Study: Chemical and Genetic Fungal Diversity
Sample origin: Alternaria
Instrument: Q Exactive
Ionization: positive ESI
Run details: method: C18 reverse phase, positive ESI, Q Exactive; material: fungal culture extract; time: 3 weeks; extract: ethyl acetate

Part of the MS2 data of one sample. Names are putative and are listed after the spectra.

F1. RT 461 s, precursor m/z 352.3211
352.3208 35 C22H42NO2+ precursor
336.2980 16
335.2944 100 C22H39O2+ loss of NH3
334.2012 34
317.2838 13 C22H37O+ loss of H2O + NH3
306.2790 18 C20H36NO+ loss of C2H6O
198.1125 8
161.1324 8 C12H17+
154.0500 16
141.1275 10 C9H17O+
137.1325 15 C10H17+
137.0962 55 C9H13O+
135.1170 13 C10H15+
123.1169 35 C9H15+
121.1012 14 C9H13+
119.0856 16 C9H11+
109.1012 53 C8H13+
107.0855 11 C8H11+
97.1012 18 C7H13+
95.0855 87 C7H11+
93.0699 12 C7H9+
83.0855 25 C6H11+
81.0699 83 C6H9+
71.0856 15 C5H11+
69.0700 23 C5H9+
67.0544 49 C5H7+
57.0702 16 C4H9+
55.0546 8 C4H7+
F2. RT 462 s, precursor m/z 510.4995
510.4993 100 C31H64N3O2+ precursor
321.2423 7
310.3104 8 C20H40NO+
185.1732 6
184.1696 94 C11H22NO+
127.1117 4 C8H15O+
F3. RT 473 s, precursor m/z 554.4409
554.4423 43 C32H60NO6+ precursor
366.3361 4 C23H44NO2+
341.3240 11
340.3206 100 C21H42NO2+
284.2664 5
283.2630 46 C18H35O2+
184.1696 10 C11H22NO+
123.1168 33 C9H15+
115.0390 7 C5H7O3+
102.0913 30 C5H12NO+
84.0808 5 C5H10N+
81.0699 12 C6H9+
F4. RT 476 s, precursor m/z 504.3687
333.2423 10 C21H33O3+
316.2350 13
315.2318 100 C21H31O2+
245.1538 5 C16H21O2+
219.2109 6 C16H27+
191.1068 12 C12H15O2+
149.1326 19 C11H17+
125.1325 7 C9H17+
95.0856 5 C7H11+
83.0856 7 C6H11+
69.0700 15 C5H9+
F5. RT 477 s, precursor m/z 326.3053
326.3054 23 C20H40NO2+ precursor
309.2777 7
303.1807 14
285.1861 13
284.2867 5
237.0974 11
227.1432 6
202.1075 4
191.1068 7
171.0140 16
97.1012 5 C7H13+
95.0855 7 C7H11+
83.0856 6 C6H11+
81.0700 6 C6H9+
69.0700 5 C5H9+
62.0603 100 C2H8NO+
F6. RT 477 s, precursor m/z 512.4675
512.4673 100 C31H62NO4+ precursor
369.3551 10
368.3520 83 C23H46NO2+
328.3208 6 C20H42NO2+
312.2979 4
311.2943 39 C20H39O2+
129.0910 8 C7H13O2+
123.1168 8 C9H15+
103.0754 4 C5H11O2+
102.0914 21 C5H12NO+
85.0648 7 C5H9O+
84.0808 4 C5H10N+
81.0699 5 C6H9+
73.0285 30 C3H5O2+
62.0603 9 C2H8NO+
59.0494 5 C3H7O+
F7. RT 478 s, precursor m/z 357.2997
340.2274 18
339.2892 82 C21H39O3+ loss of H2O
316.2350 63
315.2317 94
265.2527 100 C18H33O+ loss of C3H8O3
247.2421 80 C18H31+
214.1074 25
163.1482 19 C12H19+
149.1325 37 C11H17+
135.1169 78 C10H15+
123.1169 23 C9H15+
121.1012 92 C9H13+
111.1169 22 C8H15+
109.1012 50 C8H13+
107.0856 33 C8H11+
97.1012 52 C7H13+
97.0649 22 C6H9O+
95.0855 79 C7H11+
93.0699 27 C7H9+
85.1012 18 C6H13+
83.0855 65 C6H11+
81.0699 71 C6H9+
79.0543 13 C6H7+
71.0856 26 C5H11+
69.0700 70 C5H9+
67.0544 38 C5H7+
57.0702 34 C4H9+
55.0546 20 C4H7+
F8. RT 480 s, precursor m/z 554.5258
554.5243 100 C33H68N3O3+ precursor
537.5012 4
376.2734 5
368.3521 4 C23H46NO2+
340.3210 20 C21H42NO2+
283.2633 8 C18H35O2+
184.1697 31 C11H22NO+
171.1574 4
170.1540 78 C10H20NO+
123.1168 6 C9H15+
112.0281 6
102.0914 6 C5H12NO+
F9. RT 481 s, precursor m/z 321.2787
303.2686 22 C21H35O+ loss of H2O
303.2321 12
303.1595 19
285.1490 15
265.1799 34
259.2423 13 C19H31+ loss of C2H6O2
219.2108 21 C16H27+
189.1639 21 C14H21+
181.1223 13 C11H17O2+
179.1432 100 C12H19O+
163.1482 22 C12H19+
163.1118 24 C11H15O+
149.1324 18 C11H17+
133.1012 12 C10H13+
123.1169 15 C9H15+
123.0805 34 C8H11O+
121.1012 24 C9H13+
119.0856 12 C9H11+
109.1013 22 C8H13+
107.0856 26 C8H11+
97.1012 28 C7H13+
95.0856 30 C7H11+
93.0699 11 C7H9+
83.0855 14 C6H11+
81.0700 16 C6H9+
71.0856 37 C5H11+
69.0700 22 C5H9+
57.0702 22 C4H9+
F10. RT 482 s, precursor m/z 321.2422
321.2426 100 C20H33O3+ precursor
303.2320 5 C20H31O2+ loss of H2O
303.1588 7
285.1484 6
265.1800 17 C16H25O3+ loss of C4H8
263.2369 16 C18H31O+ loss of C2H2O2
245.2264 13 C18H29+ loss of C2H4O3
179.1430 38 C12H19O+
163.1481 6 C12H19+
163.1118 7 C11H15O+
161.1325 6 C12H17+
149.1325 6 C11H17+
147.1169 6 C11H15+
133.1013 7 C10H13+
123.1167 6 C9H15+
123.0804 14 C8H11O+
121.1012 8 C9H13+
119.0855 5 C9H11+
111.1168 7 C8H15+
109.1012 9 C8H13+
107.0855 8 C8H11+
97.1012 16 C7H13+
95.0855 14 C7H11+
83.0855 11 C6H11+
81.0699 9 C6H9+
71.0856 8 C5H11+
69.0700 14 C5H9+
57.0702 7 C4H9+
F11. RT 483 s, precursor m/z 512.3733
379.3359 41 C28H43+
368.3521 56
340.3209 13 C21H42NO2+
316.1904 7 C19H26NO3+
311.2945 26 C20H39O2+
309.2587 7 C23H33+
295.2411 7
283.2645 8
253.1953 15 C19H25+
202.1075 9 C9H16NO4+
159.1170 20 C12H15+
147.1167 7 C11H15+
145.1012 16 C11H13+
133.1011 8 C10H13+
125.1325 29 C9H17+
123.1168 19 C9H15+
120.0575 38 C8H8O+•
109.1012 7 C8H13+
107.0856 6 C8H11+
102.0914 19 C5H12NO+
95.0856 13 C7H11+
84.0808 9 C5H10N+
83.0855 35 C6H11+
81.0700 17 C6H9+
73.0285 21 C3H5O2+
69.0700 100 C5H9+
67.0544 7 C5H7+
57.0702 22 C4H9+
F12. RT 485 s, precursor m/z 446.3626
428.2792 15
411.3259 32 C28H43O2+ loss of H2O + NH3
393.3152 20 C28H41O+ loss of 2 H2O + NH3
390.0714 11
383.3307 15 C27H43O+ loss of CH5NO2
365.3204 11 C27H41+ loss of CH7NO3
287.2005 9 C19H27O2+
283.2417 15 C21H31+
269.1901 9
239.1791 8 C18H23+
213.1638 10 C16H21+
199.1482 9 C15H19+
171.1380 18 C10H19O2+
161.1325 10 C12H17+
159.1167 10 C12H15+
149.1324 9 C11H17+
147.1168 14 C11H15+
145.1012 11 C11H13+
135.1168 10 C10H15+
133.1012 13 C10H13+
125.1325 32 C9H17+
109.1012 8 C8H13+
107.0855 9 C8H11+
95.0855 12 C7H11+
83.0855 35 C6H11+
81.0699 11 C6H9+
69.0700 100 C5H9+
57.0702 21 C4H9+
F13. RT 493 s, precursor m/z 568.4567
568.4570 58 C33H62NO6+ precursor
394.3673 5 C25H48NO2+
369.3552 13
368.3521 100 C23H46NO2+
312.2979 5
311.2943 43 C20H39O2+
123.1168 40 C9H15+
102.0914 30 C5H12NO+
84.0808 6 C5H10N+
81.0699 13 C6H9+
62.0603 4 C2H8NO+
F14. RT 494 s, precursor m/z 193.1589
193.1587 100 C13H21O+ precursor
177.0546 4
175.1481 40 C13H19+ loss of H2O
175.0587 7
152.0706 6
149.1325 8 C11H17+ loss of C2H4O
137.0961 11 C9H13O+ loss of C4H8
135.1168 26 C10H15+ loss of C3H6O
135.0440 5
133.1012 15 C10H13+ loss of C3H8O
123.1168 14 C9H15+ loss of C4H6O
123.0805 5 C8H11O+ loss of C5H10
121.1012 5 C9H13+ loss of C4H8O
119.0855 15 C9H11+ loss of C4H10O
111.0805 4 C7H11O+ loss of C6H10
110.0601 8
109.1012 9 C8H13+ loss of C5H8O
109.0648 40 C7H9O+ loss of C6H12
107.0855 16 C8H11+ loss of C5H10O
105.0699 5 C8H9+ loss of C5H12O
97.1012 7 C7H13+ loss of C6H8O
95.0855 10 C7H11+ loss of C6H10O
95.0492 11 C6H7O+ loss of C7H14
93.0699 12 C7H9+
85.0648 7 C5H9O+
81.0699 6 C6H9+
71.0492 8 C4H7O+
69.0700 10 C5H9+
F15. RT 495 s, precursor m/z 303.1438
262.0794 6
261.0756 20
248.1042 5
243.1216 6
187.0602 13 C8H11O5+
181.0496 5
127.0390 47 C6H7O3+
113.0597 90 C6H9O2+
109.0285 21 C6H5O2+
99.0805 100 C6H11O+
99.0442 7 C5H7O2+
97.0285 42 C5H5O2+
85.0284 10 C4H5O2+
81.0335 24 C5H5O+
71.0856 79 C5H11+
69.0700 4 C5H9+
69.0336 10 C4H5O+
F16. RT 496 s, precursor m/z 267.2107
267.2107 100 C20H27+ precursor
225.1638 4 C17H21+ loss of C3H6
211.1481 24 C16H19+ loss of C4H8
199.1480 4 C15H19+ loss of C5H8
197.1326 18 C15H17+ loss of C5H10
185.1325 22 C14H17+ loss of C6H10
183.1169 8 C14H15+ loss of C6H12
175.1481 4 C13H19+ loss of C7H8
173.1325 3 C13H17+ loss of C7H10
171.1168 6 C13H15+ loss of C7H12
169.1011 6 C13H13+ loss of C7H14
159.1168 6 C12H15+
157.1012 7 C12H13+
155.0855 3 C12H11+
145.1012 10 C11H13+
136.0618 3
135.1168 5 C10H15+
133.1012 7 C10H13+
131.0856 6 C10H11+
123.1168 6 C9H15+
121.1012 3 C9H13+
119.0855 21 C9H11+
109.1012 8 C8H13+
107.0855 3 C8H11+
105.0699 10 C8H9+
95.0855 5 C7H11+
83.0855 4 C6H11+
69.0700 10 C5H9+
F17. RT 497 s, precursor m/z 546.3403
546.3383 38 C29H49NNaO7+ precursor
445.2557 8 C24H38NaO6+
377.2660 14 C21H38NaO4+
337.2733 12 C21H37O3+
210.0737 31 C8H13NNaO4+
193.0667 5
192.0631 100 C8H11NNaO3+
81.0699 5 C6H9+
F18. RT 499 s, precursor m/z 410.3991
410.3994 68 C26H52NO2+ precursor
329.3242 8
328.3209 53 C20H42NO2+ loss of C6H10
312.2977 11
311.2943 72 C20H39O2+ loss of C6H13N
285.1808 7
284.1760 4
268.1778 6
267.1741 5
126.1278 4 C8H16N+
95.0855 5 C7H11+
83.0855 21 C6H11+
69.0700 21 C5H9+
62.0603 100 C2H8NO+
57.0702 7 C4H9+
55.0546 16 C4H7+
F19. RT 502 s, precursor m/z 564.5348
395.3281 5
326.3052 30 C20H40NO2+
309.3005 10
308.2946 100 C20H38NO+
300.2895 17 C18H38NO2+
283.2609 22
282.2791 58 C18H36NO+
62.0603 40 C2H8NO+
F20. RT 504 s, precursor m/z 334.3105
334.3103 66 C22H40NO+ precursor
318.2871 15
317.2837 97 C22H37O+ loss of NH3
311.0697 14
293.0582 84
288.8798 18
288.0528 46
270.8690 18
270.0424 47
230.8743 19
179.1431 35 C12H19O+
149.1325 20 C11H17+
137.1325 20 C10H17+
137.0962 16 C9H13O+
135.1168 27 C10H15+
133.1013 14 C10H13+
123.1168 44 C9H15+
121.1011 33 C9H13+
119.0856 14 C9H11+
109.1012 79 C8H13+
107.0856 23 C8H11+
97.1012 15 C7H13+
95.0855 100 C7H11+
93.0699 20 C7H9+
83.0855 21 C6H11+
81.0699 87 C6H9+
69.0700 20 C5H9+
67.0544 53 C5H7+

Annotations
F1 (352.3211): The ion is C22H42NO2+.
F2 (510.4995): Likely formula C31H63N3O2 ([M+H]+, ion C31H64N3O2+). Likely class: Fatty Acyls.
Chance of each structure for C31H63N3O2 [M+H]+: CCCCCCCCCCCCCCCC(=O)NCCCCNCCCNC(=O)CCCCCCC (in silico) (0.20); not listed (0.80)
F3 (554.4409): The ion is C32H60NO6+. Likely class: Fatty Acyls.
F4 (504.3687): The ion is C30H50NO5+.
F5 (326.3053): [M+H]+ of NAE 18:1, C20H39NO2 (rule-based lipid annotation). The chain is known only by its carbons and double bonds.
F6 (512.4675): The ion is C31H62NO4+. Likely class: Fatty Acyls.
F7 (357.2997): Lipid MG 18:1 (C21H40O4, [M+H]+); chains and positions are not fixed.
F8 (554.5258): Ion formula probably C33H68N3O3+. This ion alone may not settle the call.
F9 (321.2787): The ion is C21H37O2+.
F10 (321.2422): Likely formula C20H32O3 ([M+H]+, ion C20H33O3+).
F11 (512.3733): Ion formula probably C32H50NO4+.
F12 (446.3626): Likely formula C28H44O3 ([M+NH4]+, ion C28H48NO3+).
Chance of each structure for C28H44O3 [M+NH4]+: Ergosterol peroxide, CC(C)C(C)C=CC(C)C1CCC2C1(C)CCC1C23C=CC2(CC(O)CCC12C)OO3 (0.30); not listed (0.70)
F13 (568.4567): Likely formula C33H61NO6 ([M+H]+, ion C33H62NO6+). Likely class: Fatty Acyls.
Chance of each structure for C33H61NO6 [M+H]+: CCCCCCCCCCCCCCCCCC(=O)OCCN1C(C)(C)CC(OC(=O)CCC(=O)O)CC1(C)C (in silico) (0.22); not listed (0.78)
F14 (193.1589): The ion is C13H21O+.
Chance of each structure for C13H20O [M+H]+: Ionone, CC(=O)C=CC1C(C)=CCCC1(C)C (0.39); pseudoionone, CC(=O)C=CC=C(C)CCC=C(C)C (0.10); 7-methyl-4-propan-2-yl-1,3,3a,4,5,7a-hexahydroinden-2-one, CC1=CCC(C(C)C)C2CC(=O)CC12 (0.04); not listed (0.47)
F15 (303.1438): The ion is C14H23O7+.
F16 (267.2107): The ion is C20H27+.
F17 (546.3403): Likely formula C29H49NO7 ([M+Na]+, ion C29H49NNaO7+).
F18 (410.3991): Lipid: NAE 24:1 (C26H51NO2, [M+H]+). The chain is known only by its carbons and double bonds.
F19 (564.5348): Likely formula C36H69NO3 ([M+H]+, ion C36H70NO3+). Likely class: Fatty Acyls.
Chance of each structure for C36H69NO3 [M+H]+: N-hexadecanoyl-N-(2-hydroxyethyl)octadec-9-enamide, CCCCCCCCC=CCCCCCCCC(=O)N(CCO)C(=O)CCCCCCCCCCCCCCC (0.19); CCCCCCCCC=CCCCCCCCC(=O)NCCOC(=O)CCCCCCCCCCCCCCC (in silico) (0.10); CCCCCCCCC=CCCCCCCCC(=O)OCCNC(=O)CCCCCCCCCCCCCCC (in silico) (0.07); not listed (0.64)
F20 (334.3105): The ion is C22H40NO+.
